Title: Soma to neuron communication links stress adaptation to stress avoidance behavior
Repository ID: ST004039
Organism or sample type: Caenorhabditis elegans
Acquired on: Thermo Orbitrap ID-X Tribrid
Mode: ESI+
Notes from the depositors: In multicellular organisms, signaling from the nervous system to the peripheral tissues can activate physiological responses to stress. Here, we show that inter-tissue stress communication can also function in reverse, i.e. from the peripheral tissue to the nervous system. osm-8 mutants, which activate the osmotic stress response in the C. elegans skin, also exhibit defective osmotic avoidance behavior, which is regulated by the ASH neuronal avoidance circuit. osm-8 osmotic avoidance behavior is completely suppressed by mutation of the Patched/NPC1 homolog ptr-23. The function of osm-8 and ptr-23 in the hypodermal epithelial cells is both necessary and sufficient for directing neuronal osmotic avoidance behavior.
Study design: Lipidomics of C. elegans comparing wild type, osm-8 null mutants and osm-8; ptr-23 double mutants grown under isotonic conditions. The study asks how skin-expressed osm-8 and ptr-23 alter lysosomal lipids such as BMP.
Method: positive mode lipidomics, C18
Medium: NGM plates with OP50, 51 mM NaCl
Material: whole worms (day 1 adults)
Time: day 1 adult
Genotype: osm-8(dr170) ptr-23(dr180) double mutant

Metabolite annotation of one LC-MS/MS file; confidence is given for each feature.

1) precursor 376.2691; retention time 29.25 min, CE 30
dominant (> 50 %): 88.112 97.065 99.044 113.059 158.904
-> Ion formula C19H38NO6+; adduct and structure open.
Peak formulas, by exact mass: 88.112 = C5H14N+; 97.065 = C6H9O+; 99.044 = C5H7O2+; 113.059 = C6H9O2+

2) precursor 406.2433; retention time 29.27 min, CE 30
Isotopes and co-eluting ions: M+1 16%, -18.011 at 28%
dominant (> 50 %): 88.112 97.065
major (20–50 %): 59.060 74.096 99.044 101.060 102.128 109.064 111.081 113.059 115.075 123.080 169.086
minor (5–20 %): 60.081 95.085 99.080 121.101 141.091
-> Ion formula probably C19H36NO8+.
Peak formulas, by exact mass: 95.085 = C7H11+; 97.065 = C6H9O+; 99.044 = C5H7O2+; 99.080 = C6H11O+; 101.060 = C5H9O2+; 109.064 = C7H9O+; 111.081 = C7H11O+; 113.059 = C6H9O2+; 115.075 = C6H11O2+; 121.101 = C9H13+; 123.080 = C8H11O+; 141.091 = C8H13O2+; 169.086 = C9H13O3+

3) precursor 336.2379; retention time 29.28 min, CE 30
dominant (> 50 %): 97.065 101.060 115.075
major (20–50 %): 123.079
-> Ion formula C16H34NO6+; adduct and structure open.
Peak formulas, by exact mass: 97.065 = C6H9O+; 101.060 = C5H9O2+; 115.075 = C6H11O2+; 123.079 = C8H11O+

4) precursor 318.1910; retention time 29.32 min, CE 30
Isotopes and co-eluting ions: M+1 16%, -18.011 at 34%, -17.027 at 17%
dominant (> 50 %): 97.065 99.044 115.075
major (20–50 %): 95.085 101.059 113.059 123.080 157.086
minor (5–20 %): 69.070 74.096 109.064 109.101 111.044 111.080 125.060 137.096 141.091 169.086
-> Ion formula C15H28NO6+; adduct and structure open.
Peak formulas, by exact mass: 69.070 = C5H9+; 95.085 = C7H11+; 97.065 = C6H9O+; 99.044 = C5H7O2+; 101.059 = C5H9O2+; 109.064 = C7H9O+; 109.101 = C8H13+; 111.044 = C6H7O2+; 111.080 = C7H11O+; 113.059 = C6H9O2+; 115.075 = C6H11O2+; 123.080 = C8H11O+; 125.060 = C7H9O2+; 137.096 = C9H13O+; 141.091 = C8H13O2+; 157.086 = C8H13O3+; 169.086 = C9H13O3+

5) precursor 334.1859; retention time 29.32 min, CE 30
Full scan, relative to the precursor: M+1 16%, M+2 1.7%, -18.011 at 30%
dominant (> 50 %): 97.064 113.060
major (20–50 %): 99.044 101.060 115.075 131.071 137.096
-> Ion formula C15H28NO7+; adduct and structure open.
Peak formulas, by exact mass: 97.064 = C6H9O+; 99.044 = C5H7O2+; 101.060 = C5H9O2+; 113.060 = C6H9O2+; 115.075 = C6H11O2+; 131.071 = C6H11O3+; 137.096 = C9H13O+

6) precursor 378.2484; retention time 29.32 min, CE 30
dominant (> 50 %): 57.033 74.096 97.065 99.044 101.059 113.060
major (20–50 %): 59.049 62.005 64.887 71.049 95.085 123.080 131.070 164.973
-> Ion formula C18H36NO7+; adduct and structure open.
Peak formulas, by exact mass: 57.033 = C3H5O+; 59.049 = C3H7O+; 71.049 = C4H7O+; 95.085 = C7H11+; 97.065 = C6H9O+; 99.044 = C5H7O2+; 101.059 = C5H9O2+; 113.060 = C6H9O2+; 123.080 = C8H11O+; 131.070 = C6H11O3+

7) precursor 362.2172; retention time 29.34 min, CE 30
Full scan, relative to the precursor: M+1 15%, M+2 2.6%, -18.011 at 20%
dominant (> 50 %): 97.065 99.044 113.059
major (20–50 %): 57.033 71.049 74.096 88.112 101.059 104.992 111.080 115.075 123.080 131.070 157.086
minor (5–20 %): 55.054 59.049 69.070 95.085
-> Ion formula C17H32NO7+; adduct and structure open.
Peak formulas, by exact mass: 55.054 = C4H7+; 57.033 = C3H5O+; 59.049 = C3H7O+; 69.070 = C5H9+; 71.049 = C4H7O+; 95.085 = C7H11+; 97.065 = C6H9O+; 99.044 = C5H7O2+; 101.059 = C5H9O2+; 111.080 = C7H11O+; 113.059 = C6H9O2+; 115.075 = C6H11O2+; 123.080 = C8H11O+; 131.070 = C6H11O3+; 157.086 = C8H13O3+

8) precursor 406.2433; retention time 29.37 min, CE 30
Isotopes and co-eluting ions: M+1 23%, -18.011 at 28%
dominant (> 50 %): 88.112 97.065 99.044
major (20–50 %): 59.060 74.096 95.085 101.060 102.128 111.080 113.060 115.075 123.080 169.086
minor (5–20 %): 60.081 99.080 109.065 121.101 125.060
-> Ion formula probably C19H36NO8+.
Peak formulas, by exact mass: 95.085 = C7H11+; 97.065 = C6H9O+; 99.044 = C5H7O2+; 99.080 = C6H11O+; 101.060 = C5H9O2+; 109.065 = C7H9O+; 111.080 = C7H11O+; 113.060 = C6H9O2+; 115.075 = C6H11O2+; 121.101 = C9H13+; 123.080 = C8H11O+; 125.060 = C7H9O2+; 169.086 = C9H13O3+

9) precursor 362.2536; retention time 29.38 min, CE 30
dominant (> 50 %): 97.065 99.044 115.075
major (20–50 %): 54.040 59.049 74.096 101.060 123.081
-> Ion formula C18H36NO6+; adduct and structure open.
Peak formulas, by exact mass: 59.049 = C3H7O+; 74.096 = C4H12N+; 97.065 = C6H9O+; 99.044 = C5H7O2+; 101.060 = C5H9O2+; 115.075 = C6H11O2+; 123.081 = C8H11O+

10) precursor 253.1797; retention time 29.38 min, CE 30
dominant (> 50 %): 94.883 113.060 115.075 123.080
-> Ion formula C15H25O3+; adduct and structure open.
Peak formulas, by exact mass: 113.060 = C6H9O2+; 115.075 = C6H11O2+; 123.080 = C8H11O+

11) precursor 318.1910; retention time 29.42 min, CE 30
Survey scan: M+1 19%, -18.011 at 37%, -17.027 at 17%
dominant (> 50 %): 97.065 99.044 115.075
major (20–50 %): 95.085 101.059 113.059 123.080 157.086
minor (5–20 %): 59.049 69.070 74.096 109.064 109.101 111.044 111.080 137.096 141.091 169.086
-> Ion formula C15H28NO6+; adduct and structure open.
Peak formulas, by exact mass: 59.049 = C3H7O+; 69.070 = C5H9+; 95.085 = C7H11+; 97.065 = C6H9O+; 99.044 = C5H7O2+; 101.059 = C5H9O2+; 109.064 = C7H9O+; 109.101 = C8H13+; 111.044 = C6H7O2+; 111.080 = C7H11O+; 113.059 = C6H9O2+; 115.075 = C6H11O2+; 123.080 = C8H11O+; 137.096 = C9H13O+; 141.091 = C8H13O2+; 157.086 = C8H13O3+; 169.086 = C9H13O3+

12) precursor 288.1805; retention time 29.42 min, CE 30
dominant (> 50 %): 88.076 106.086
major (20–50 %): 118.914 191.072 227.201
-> Ion formula C14H26NO5+; adduct and structure open.
Peak formulas, by exact mass: 88.076 = C4H10NO+; 106.086 = C4H12NO2+
